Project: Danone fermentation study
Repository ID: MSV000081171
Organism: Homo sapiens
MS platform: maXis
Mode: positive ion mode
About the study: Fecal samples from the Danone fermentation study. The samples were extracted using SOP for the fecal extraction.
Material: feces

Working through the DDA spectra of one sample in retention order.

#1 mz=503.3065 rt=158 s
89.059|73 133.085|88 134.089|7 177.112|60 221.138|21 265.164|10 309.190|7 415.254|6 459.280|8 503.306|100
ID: Level 2: undecaethylene glycol | C22H46O12 | [M+H]+ | OCCOCCOCCOCCOCCOCCOCCOCCOCCOCCOCCO. Class: Organooxygen compounds.
Fragment ions: 503.306 = C22H47O12+ precursor; 265.164 = C12H25O6+ (piece *CCOCCOCCOCCOCCOCCO); 221.138 = C10H21O5+ (piece *CCOCCOCCOCCOCCO); 177.112 = C8H17O4+ (piece *CCOCCOCCOCCO); 133.085 = C6H13O3+ (piece *CCOCCOCCO); 89.059 = C4H9O2+ (piece *CCOCCO)

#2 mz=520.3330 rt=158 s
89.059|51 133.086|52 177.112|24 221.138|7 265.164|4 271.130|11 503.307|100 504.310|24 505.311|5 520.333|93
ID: [M+NH4]+ of C22H46O12. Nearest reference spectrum undecaethylene glycol, OCCOCCOCCOCCOCCOCCOCCOCCOCCOCCOCCO; the fit is partial, so an isomer is as likely. (Organic oxygen compounds / Organooxygen compounds).
Fragment ions: 520.333 = C22H50NO12+ precursor; 503.307 = C22H47O12+ (NH3 lost); 271.130 = C17H19O3+; 221.138 = C10H21O5+; 177.112 = C8H17O4+; 133.086 = C6H13O3+; 89.059 = C4H9O2+

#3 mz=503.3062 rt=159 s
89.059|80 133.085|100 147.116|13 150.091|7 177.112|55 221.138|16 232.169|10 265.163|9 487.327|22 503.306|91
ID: Tentative: undecaethylene glycol (C22H46O12, [M+H]+), OCCOCCOCCOCCOCCOCCOCCOCCOCCOCCOCCO, or a close isomer. Compound class: Organic oxygen compounds > Organooxygen compounds. May be an in-source fragment of 2.
Fragment ions: 503.306 = C22H47O12+ precursor; 265.163 = C12H25O6+; 221.138 = C10H21O5+; 177.112 = C8H17O4+; 133.085 = C6H13O3+; 89.059 = C4H9O2+

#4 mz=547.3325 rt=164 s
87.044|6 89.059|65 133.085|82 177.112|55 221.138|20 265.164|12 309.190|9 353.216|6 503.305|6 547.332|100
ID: Composition C24H51O13+; not identified further. Likely class: Organooxygen compounds.
Fragment ions: 547.332 = C24H51O13+ precursor; 503.305 = C22H47O12+ (C2H4O lost); 353.216 = C16H33O8+ (C8H18O5 lost); 309.190 = C14H29O7+; 265.164 = C12H25O6+; 221.138 = C10H21O5+; 177.112 = C8H17O4+; 133.085 = C6H13O3+; 89.059 = C4H9O2+; 87.044 = C4H7O2+

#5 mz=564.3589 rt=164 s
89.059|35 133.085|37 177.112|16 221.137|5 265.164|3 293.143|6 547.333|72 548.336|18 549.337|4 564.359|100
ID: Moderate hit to dodecaethylene glycol, OCCOCCOCCOCCOCCOCCOCCOCCOCCOCCOCCOCCO; C24H50O13 as [M+NH4]+. The formula is firmer than the structure. Class: Organic oxygen compounds > Organooxygen compounds.
Fragment ions: 564.359 = C24H54NO13+ precursor; 547.333 = C24H51O13+ (NH3 lost); 265.164 = C12H25O6+; 221.137 = C10H21O5+; 177.112 = C8H17O4+; 133.085 = C6H13O3+; 89.059 = C4H9O2+

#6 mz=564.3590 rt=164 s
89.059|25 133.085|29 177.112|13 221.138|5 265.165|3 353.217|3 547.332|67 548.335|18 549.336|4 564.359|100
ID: Tentative: dodecaethylene glycol (C24H50O13, [M+NH4]+), OCCOCCOCCOCCOCCOCCOCCOCCOCCOCCOCCOCCO, or a close isomer. Compound class: Organic oxygen compounds / Organooxygen compounds.
Fragment ions: 564.359 = C24H54NO13+ precursor; 547.332 = C24H51O13+ (NH3 lost); 265.165 = C12H25O6+; 221.138 = C10H21O5+; 177.112 = C8H17O4+; 133.085 = C6H13O3+; 89.059 = C4H9O2+

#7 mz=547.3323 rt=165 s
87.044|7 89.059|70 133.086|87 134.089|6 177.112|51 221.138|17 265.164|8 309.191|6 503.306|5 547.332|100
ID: Composition C24H51O13+; not identified further. Likely class: Organooxygen compounds.
Fragment ions: 547.332 = C24H51O13+ precursor; 503.306 = C22H47O12+ (C2H4O lost); 309.191 = C14H29O7+; 265.164 = C12H25O6+; 221.138 = C10H21O5+; 177.112 = C8H17O4+; 133.086 = C6H13O3+; 89.059 = C4H9O2+; 87.044 = C4H7O2+

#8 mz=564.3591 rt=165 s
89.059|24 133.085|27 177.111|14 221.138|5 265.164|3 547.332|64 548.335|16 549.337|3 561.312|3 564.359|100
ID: Formula C24H50O13, ion [M+NH4]+. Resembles dodecaethylene glycol (OCCOCCOCCOCCOCCOCCOCCOCCOCCOCCOCCOCCO) but not peak for peak; possibly an isomer. Class: Organic oxygen compounds > Organooxygen compounds.
Fragment ions: 564.359 = C24H54NO13+ precursor; 547.332 = C24H51O13+ (NH3 lost); 265.164 = C12H25O6+; 221.138 = C10H21O5+; 177.111 = C8H17O4+; 133.085 = C6H13O3+; 89.059 = C4H9O2+

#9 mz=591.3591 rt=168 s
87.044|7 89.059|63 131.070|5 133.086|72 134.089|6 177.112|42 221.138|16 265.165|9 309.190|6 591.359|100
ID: C26H54O14, [M+H]+: HO-PEG13-OH or an isomer (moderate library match). O(CCOCCOCCOCCOCCO)CCOCCOCCOCCOCCOCCOCCOCCO.
Fragment ions: 591.359 = C26H55O14+ precursor; 265.165 = C12H25O6+; 221.138 = C10H21O5+; 177.112 = C8H17O4+; 133.086 = C6H13O3+; 131.070 = C6H11O3+; 89.059 = C4H9O2+; 87.044 = C4H7O2+

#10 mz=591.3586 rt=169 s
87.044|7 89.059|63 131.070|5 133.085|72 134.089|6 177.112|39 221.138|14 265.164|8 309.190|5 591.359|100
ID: Level 3: C26H54O14 | [M+H]+ | HO-PEG13-OH or isomer | OCCOCCOCCOCCOCCOCCOCCOCCOCCOCCOCCOCCOCCO.
Fragment ions: 591.359 = C26H55O14+ precursor; 265.164 = C12H25O6+; 221.138 = C10H21O5+; 177.112 = C8H17O4+; 133.085 = C6H13O3+; 131.070 = C6H11O3+; 89.059 = C4H9O2+; 87.044 = C4H7O2+

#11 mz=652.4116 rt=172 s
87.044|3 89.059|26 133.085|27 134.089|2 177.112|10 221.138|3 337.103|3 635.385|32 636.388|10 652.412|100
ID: [M+NH4]+ of C28H58O15. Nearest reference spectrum HO-PEG14-OH, OCCOCCOCCOCCOCCOCCOCCOCCOCCOCCOCCOCCOCCOCCO; the fit is partial, so an isomer is as likely.
Fragment ions: 652.412 = C28H62NO15+ precursor; 635.385 = C28H59O15+ (NH3 lost); 221.138 = C10H21O5+; 177.112 = C8H17O4+; 133.085 = C6H13O3+; 89.059 = C4H9O2+; 87.044 = C4H7O2+

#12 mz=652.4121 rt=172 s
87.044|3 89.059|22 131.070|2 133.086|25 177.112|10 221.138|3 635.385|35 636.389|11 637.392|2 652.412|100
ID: Tentative: HO-PEG14-OH (C28H58O15, [M+NH4]+), OCCOCCOCCOCCOCCOCCOCCOCCOCCOCCOCCOCCOCCOCCO, or a close isomer.
Fragment ions: 652.412 = C28H62NO15+ precursor; 635.385 = C28H59O15+ (NH3 lost); 221.138 = C10H21O5+; 177.112 = C8H17O4+; 133.086 = C6H13O3+; 131.070 = C6H11O3+; 89.059 = C4H9O2+; 87.044 = C4H7O2+

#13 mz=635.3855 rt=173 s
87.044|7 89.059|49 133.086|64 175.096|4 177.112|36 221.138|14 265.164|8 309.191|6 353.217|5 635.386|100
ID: Composition C28H59O15+; not identified further. Likely class: Organooxygen compounds.
Fragment ions: 635.386 = C28H59O15+ precursor; 353.217 = C16H33O8+; 309.191 = C14H29O7+; 265.164 = C12H25O6+; 221.138 = C10H21O5+; 177.112 = C8H17O4+; 175.096 = C8H15O4+; 133.086 = C6H13O3+; 89.059 = C4H9O2+; 87.044 = C4H7O2+

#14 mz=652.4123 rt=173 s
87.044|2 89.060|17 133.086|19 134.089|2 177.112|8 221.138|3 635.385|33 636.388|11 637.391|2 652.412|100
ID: Tentative: HO-PEG14-OH (C28H58O15, [M+NH4]+), OCCOCCOCCOCCOCCOCCOCCOCCOCCOCCOCCOCCOCCOCCO, or a close isomer.
Fragment ions: 652.412 = C28H62NO15+ precursor; 635.385 = C28H59O15+ (NH3 lost); 221.138 = C10H21O5+; 177.112 = C8H17O4+; 133.086 = C6H13O3+; 89.060 = C4H9O2+; 87.044 = C4H7O2+

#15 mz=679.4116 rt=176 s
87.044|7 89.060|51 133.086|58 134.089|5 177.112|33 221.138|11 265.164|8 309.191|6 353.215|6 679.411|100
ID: Composition C30H63O16+; not identified further. Likely class: Organooxygen compounds.
Fragment ions: 679.411 = C30H63O16+ precursor; 353.215 = C16H33O8+; 309.191 = C14H29O7+; 265.164 = C12H25O6+; 221.138 = C10H21O5+; 177.112 = C8H17O4+; 133.086 = C6H13O3+; 89.060 = C4H9O2+; 87.044 = C4H7O2+

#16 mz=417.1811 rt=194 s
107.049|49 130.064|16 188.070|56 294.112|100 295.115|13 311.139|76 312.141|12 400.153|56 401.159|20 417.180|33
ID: C25H25N2O4+; most likely C25H24N2O4 as [M+H]+. No structure assigned.
Fragment ions: 417.180 = C25H25N2O4+ precursor; 400.153 = C25H22NO4+ (NH3 lost); 311.139 = C18H19N2O3+ (C7H6O lost); 294.112 = C18H16NO3+ (C7H9NO lost); 188.070 = C11H10NO2+; 130.064 = C9H8N+; 107.049 = C7H7O+

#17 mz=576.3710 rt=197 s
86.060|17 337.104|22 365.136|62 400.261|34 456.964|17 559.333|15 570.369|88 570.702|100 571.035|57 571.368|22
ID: No confident match or formula.

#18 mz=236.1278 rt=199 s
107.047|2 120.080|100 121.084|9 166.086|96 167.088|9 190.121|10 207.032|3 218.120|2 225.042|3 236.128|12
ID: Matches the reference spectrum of Phe-C4:0. Formula C13H17NO3, ion [M+H]+, structure CCCC(=O)NC(Cc1ccccc1)C(=O)O.
Fragment ions: 236.128 = C13H18NO3+ precursor; 190.121 = C12H16NO+ (CH2O2 lost); 166.086 = C9H12NO2+ (piece *NC(Cc1ccccc1)C(=O)O); 120.080 = C8H10N+ phenylalanine immonium

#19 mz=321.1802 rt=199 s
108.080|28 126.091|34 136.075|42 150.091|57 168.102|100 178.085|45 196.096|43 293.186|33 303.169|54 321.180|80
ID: C17H25N2O4+; most likely C17H24N2O4 as [M+H]+. No structure assigned.
Fragment ions: 321.180 = C17H25N2O4+ precursor; 303.169 = C17H23N2O3+ (H2O lost); 293.186 = C16H25N2O3+ (CO lost); 196.096 = C10H14NO3+ (C7H11NO lost); 168.102 = C9H14NO2+ (C8H11NO2 lost); 150.091 = C9H12NO+ (C8H13NO3 lost); 136.075 = C8H10NO+ (C9H15NO3 lost); 126.091 = C7H12NO+ (C10H13NO3 lost); 108.080 = C7H10N+

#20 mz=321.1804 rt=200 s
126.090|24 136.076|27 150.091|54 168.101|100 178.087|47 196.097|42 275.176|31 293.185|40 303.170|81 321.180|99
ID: Composition C17H25N2O4+; not identified further.
Fragment ions: 321.180 = C17H25N2O4+ precursor; 303.170 = C17H23N2O3+ (H2O lost); 293.185 = C16H25N2O3+ (CO lost); 275.176 = C16H23N2O2+ (CH2O2 lost); 196.097 = C10H14NO3+ (C7H11NO lost); 168.101 = C9H14NO2+ (C8H11NO2 lost); 150.091 = C9H12NO+ (C8H13NO3 lost); 136.076 = C8H10NO+ (C9H15NO3 lost); 126.090 = C7H12NO+ (C10H13NO3 lost)

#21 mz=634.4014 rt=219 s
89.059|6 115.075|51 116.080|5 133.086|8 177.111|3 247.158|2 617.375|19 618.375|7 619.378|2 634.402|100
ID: C28H60NO14+; most likely C28H56O14 as [M+NH4]+. No structure assigned.
Chance of each structure for C28H56O14 [M+NH4]+: 0.48 CCCC(=O)OCCOCCOCCOCCOCCOCCOCCOCCOCCOCCOCCOCCO; 0.04 CC(C)C(=O)OCCOCCOCCOCCOCCOCCOCCOCCOCCOCCOCCOCCO (in silico); 0.48 none of these
Fragment ions: 634.402 = C28H60NO14+ precursor; 617.375 = C28H57O14+ (NH3 lost); 177.111 = C8H17O4+; 133.086 = C6H13O3+; 115.075 = C6H11O2+; 89.059 = C4H9O2+

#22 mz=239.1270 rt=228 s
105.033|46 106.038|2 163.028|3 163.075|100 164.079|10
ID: C13H19O4+; most likely C13H18O4 as [M+H]+. No structure assigned. Likely class: Benzene and substituted derivatives.
Chance of each structure for C13H18O4 [M+H]+: 0.30 1-(2-hydroxypropoxy)propan-2-yl benzoate, CC(O)COCC(C)OC(=O)c1ccccc1; 0.12 3-(3-hydroxypropoxy)propyl benzoate, O=C(OCCCOCCCO)c1ccccc1; 0.06 2-(2-hydroxypropoxy)propyl benzoate, CC(O)COC(C)COC(=O)c1ccccc1; 0.06 1-(1-hydroxypropan-2-yloxy)propan-2-yl benzoate, CC(CO)OCC(C)OC(=O)c1ccccc1; 0.03 2-(1-hydroxypropan-2-yloxy)propyl benzoate, CC(CO)OC(C)COC(=O)c1ccccc1; 0.43 none of these
Fragment ions: 163.075 = C10H11O2+ (C3H8O2 lost); 105.033 = C7H5O+ (C6H14O3 lost)

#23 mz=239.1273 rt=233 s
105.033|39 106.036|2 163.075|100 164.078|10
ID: C13H19O4+; most likely C13H18O4 as [M+H]+. No structure assigned. Likely class: Benzene and substituted derivatives.
Chance of each structure for C13H18O4 [M+H]+: 0.19 1-(2-hydroxypropoxy)propan-2-yl benzoate, CC(O)COCC(C)OC(=O)c1ccccc1; 0.09 1-(1-hydroxypropan-2-yloxy)propan-2-yl benzoate, CC(CO)OCC(C)OC(=O)c1ccccc1; 0.08 2-(2-hydroxypropoxy)propyl benzoate, CC(O)COC(C)COC(=O)c1ccccc1; 0.06 3-(3-hydroxypropoxy)propyl benzoate, O=C(OCCCOCCCO)c1ccccc1; 0.04 2-(1-hydroxypropan-2-yloxy)propyl benzoate, CC(CO)OC(C)COC(=O)c1ccccc1; 0.54 none of these
Fragment ions: 163.075 = C10H11O2+ (C3H8O2 lost); 105.033 = C7H5O+ (C6H14O3 lost)

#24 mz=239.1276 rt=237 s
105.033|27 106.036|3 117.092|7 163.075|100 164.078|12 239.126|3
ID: C13H19O4+; most likely C13H18O4 as [M+H]+. No structure assigned. Likely class: Benzene and substituted derivatives.
Chance of each structure for C13H18O4 [M+H]+: 0.30 1-(2-hydroxypropoxy)propan-2-yl benzoate, CC(O)COCC(C)OC(=O)c1ccccc1; 0.12 3-(3-hydroxypropoxy)propyl benzoate, O=C(OCCCOCCCO)c1ccccc1; 0.06 2-(2-hydroxypropoxy)propyl benzoate, CC(O)COC(C)COC(=O)c1ccccc1; 0.06 1-(1-hydroxypropan-2-yloxy)propan-2-yl benzoate, CC(CO)OCC(C)OC(=O)c1ccccc1; 0.03 2-(1-hydroxypropan-2-yloxy)propyl benzoate, CC(CO)OC(C)COC(=O)c1ccccc1; 0.43 none of these
Fragment ions: 239.126 = C13H19O4+ precursor; 163.075 = C10H11O2+ (C3H8O2 lost); 105.033 = C7H5O+ (C6H14O3 lost)

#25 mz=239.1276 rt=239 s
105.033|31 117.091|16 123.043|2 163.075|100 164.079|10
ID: C13H19O4+; most likely C13H18O4 as [M+H]+. No structure assigned. Likely class: Benzene and substituted derivatives.
Chance of each structure for C13H18O4 [M+H]+: 0.30 1-(2-hydroxypropoxy)propan-2-yl benzoate, CC(O)COCC(C)OC(=O)c1ccccc1; 0.12 3-(3-hydroxypropoxy)propyl benzoate, O=C(OCCCOCCCO)c1ccccc1; 0.06 2-(2-hydroxypropoxy)propyl benzoate, CC(O)COC(C)COC(=O)c1ccccc1; 0.06 1-(1-hydroxypropan-2-yloxy)propan-2-yl benzoate, CC(CO)OCC(C)OC(=O)c1ccccc1; 0.03 2-(1-hydroxypropan-2-yloxy)propyl benzoate, CC(CO)OC(C)COC(=O)c1ccccc1; 0.43 none of these
Fragment ions: 163.075 = C10H11O2+ (C3H8O2 lost); 117.091 = C6H13O2+ (C7H6O2 lost); 105.033 = C7H5O+ (C6H14O3 lost)

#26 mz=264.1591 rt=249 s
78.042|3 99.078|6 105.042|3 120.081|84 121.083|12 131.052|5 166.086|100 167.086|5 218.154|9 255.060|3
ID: C15H21NO3, seen as [M+H]+. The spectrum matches Phe-C6:0, CCCCCC(=O)NC(Cc1ccccc1)C(=O)O (MSI level 2). Regioisomers cannot be ruled out by MS2.
Fragment ions: 218.154 = C14H20NO+ (CH2O2 lost); 167.086 = C13H11+ (C2H11NO3 lost); 166.086 = C9H12NO2+ (piece *NC(Cc1ccccc1)C(=O)O); 120.081 = C8H10N+ phenylalanine immonium

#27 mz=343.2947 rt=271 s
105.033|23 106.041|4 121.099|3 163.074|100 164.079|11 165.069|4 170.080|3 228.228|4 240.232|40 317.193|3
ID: Composition C19H39N2O3+; not identified further.
Fragment ions: 240.232 = C15H30NO+ (C4H9NO2 lost); 163.074 = C10H11O2+ (C9H28N2O lost); 105.033 = C7H5O+

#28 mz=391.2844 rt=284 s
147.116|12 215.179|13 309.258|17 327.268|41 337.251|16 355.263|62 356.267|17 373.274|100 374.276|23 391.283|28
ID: [M+H]+ of C24H38O4. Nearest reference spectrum 12-Ketolithocholic acid, C1CC2(C)C(CCC3C2CC(=O)C2(C)C(C(C)CCC(=O)O)CCC32)CC1O; the fit is partial, so an isomer is as likely. Belongs to Steroids and steroid derivatives.
Fragment ions: 391.283 = C24H39O4+ precursor; 373.274 = C24H37O3+ (H2O lost); 355.263 = C24H35O2+ (2 H2O lost); 337.251 = C24H33O+ (3 H2O lost); 327.268 = C23H35O+ (CH2O2 + H2O lost); 309.258 = C23H33+ (CH6O4 lost); 215.179 = C16H23+ (C8H16O4 lost); 147.116 = C11H15+

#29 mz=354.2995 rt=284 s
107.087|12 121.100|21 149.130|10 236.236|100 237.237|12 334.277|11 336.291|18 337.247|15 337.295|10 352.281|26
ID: Composition C21H40NO3+; not identified further.
Fragment ions: 236.236 = C16H30N+ (C5H10O3 lost); 121.100 = C9H13+

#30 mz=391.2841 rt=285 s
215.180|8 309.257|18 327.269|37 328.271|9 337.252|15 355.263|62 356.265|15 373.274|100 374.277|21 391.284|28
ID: Tentative: 12-Ketolithocholic acid (C24H38O4, [M+H]+), C1CC2C3CCC4CC(O)CCC4(C)C3CC(=O)C2(C)C1C(C)CCC(=O)O, or a close isomer. Class: Lipids and lipid-like molecules / Steroids and steroid derivatives.
Fragment ions: 391.284 = C24H39O4+ precursor; 373.274 = C24H37O3+ (H2O lost); 355.263 = C24H35O2+ (2 H2O lost); 337.252 = C24H33O+ (3 H2O lost); 327.269 = C23H35O+ (CH2O2 + H2O lost); 309.257 = C23H33+ (CH6O4 lost)

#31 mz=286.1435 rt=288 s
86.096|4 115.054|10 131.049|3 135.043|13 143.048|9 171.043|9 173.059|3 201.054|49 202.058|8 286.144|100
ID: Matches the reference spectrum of Piperine. Formula C17H19NO3, ion [M+H]+, structure O=C(C=CC=Cc1ccc2c(c1)OCO2)N1CCCCC1. Belongs to Alkaloids and derivatives.
Fragment ions: 286.144 = C17H20NO3+ precursor; 201.054 = C12H9O3+ (piece *C(=O)C=CC=Cc1ccc2c(c1)OCO2); 173.059 = C11H9O2+ (piece *C=CC=Cc1ccc2c(c1)OCO2); 171.043 = C11H7O2+ (C6H13NO lost); 143.048 = C10H7O+ (C7H13NO2 lost); 135.043 = C8H7O2+ (C9H13NO lost); 115.054 = C9H7+ (C8H13NO3 lost); 86.096 = C5H12N+ (piece *N1CCCCC1)

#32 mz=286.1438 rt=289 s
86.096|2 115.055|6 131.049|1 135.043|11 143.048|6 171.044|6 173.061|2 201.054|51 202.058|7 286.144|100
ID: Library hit: Piperine; C17H19NO3; [M+H]+; O=C(C=CC=Cc1ccc2c(c1)OCO2)N1CCCCC1. Belongs to Alkaloids and derivatives.
Fragment ions: 286.144 = C17H20NO3+ precursor; 201.054 = C12H9O3+ (piece *C(=O)C=CC=Cc1ccc2c(c1)OCO2); 171.044 = C11H7O2+ (C6H13NO lost); 143.048 = C10H7O+ (C7H13NO2 lost); 135.043 = C8H7O2+ (C9H13NO lost); 115.055 = C9H7+ (C8H13NO3 lost); 86.096 = C5H12N+ (piece *N1CCCCC1)

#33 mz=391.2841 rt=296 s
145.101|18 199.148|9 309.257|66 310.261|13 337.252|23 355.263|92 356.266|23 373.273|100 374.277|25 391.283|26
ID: Neutral formula C24H38O4 ([M+H]+); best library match 12-Ketolithocholic acid, SMILES CC(CCC(=O)O)C1CCC2C3CCC4CC(O)CCC4(C)C3CC(=O)C12C. Belongs to Lipids and lipid-like molecules / Steroids and steroid derivatives.
Fragment ions: 391.283 = C24H39O4+ precursor; 373.273 = C24H37O3+ (H2O lost); 355.263 = C24H35O2+ (2 H2O lost); 337.252 = C24H33O+ (3 H2O lost); 309.257 = C23H33+ (CH6O4 lost); 199.148 = C15H19+ (C9H20O4 lost); 145.101 = C11H13+

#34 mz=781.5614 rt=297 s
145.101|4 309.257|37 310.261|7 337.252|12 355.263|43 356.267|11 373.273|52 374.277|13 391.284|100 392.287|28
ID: Composition C48H77O8+; not identified further. Likely class: Steroids and steroid derivatives.
Fragment ions: 391.284 = C24H39O4+; 373.273 = C24H37O3+; 355.263 = C24H35O2+; 337.252 = C24H33O+; 309.257 = C23H33+; 145.101 = C11H13+

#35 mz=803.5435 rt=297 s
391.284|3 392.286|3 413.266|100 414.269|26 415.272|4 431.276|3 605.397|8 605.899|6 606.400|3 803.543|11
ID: Composition C48H76NaO8+; not identified further. Likely class: Steroids and steroid derivatives.

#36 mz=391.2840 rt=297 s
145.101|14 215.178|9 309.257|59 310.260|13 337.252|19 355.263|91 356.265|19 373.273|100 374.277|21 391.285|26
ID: Neutral formula C24H38O4 ([M+H]+); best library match 12-Ketolithocholic acid, SMILES C12(C)CCC(O)CC1CCC1C2CC(=O)C2(C)C(C(C)CCC(=O)O)CCC12. Class: Lipids and lipid-like molecules / Steroids and steroid derivatives.
Fragment ions: 391.285 = C24H39O4+ precursor; 373.273 = C24H37O3+ (H2O lost); 355.263 = C24H35O2+ (2 H2O lost); 337.252 = C24H33O+ (3 H2O lost); 309.257 = C23H33+ (CH6O4 lost); 215.178 = C16H23+ (C8H16O4 lost); 145.101 = C11H13+

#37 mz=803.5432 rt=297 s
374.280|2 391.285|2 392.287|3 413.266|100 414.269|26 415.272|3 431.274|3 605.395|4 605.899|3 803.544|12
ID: Composition C48H76NaO8+; not identified further. Likely class: Steroids and steroid derivatives.

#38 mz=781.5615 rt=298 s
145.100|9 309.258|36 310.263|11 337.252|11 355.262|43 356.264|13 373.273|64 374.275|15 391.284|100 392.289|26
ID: Composition C48H77O8+; not identified further. Likely class: Steroids and steroid derivatives.
Fragment ions: 391.284 = C24H39O4+; 373.273 = C24H37O3+; 355.262 = C24H35O2+; 337.252 = C24H33O+; 309.258 = C23H33+; 145.100 = C11H13+
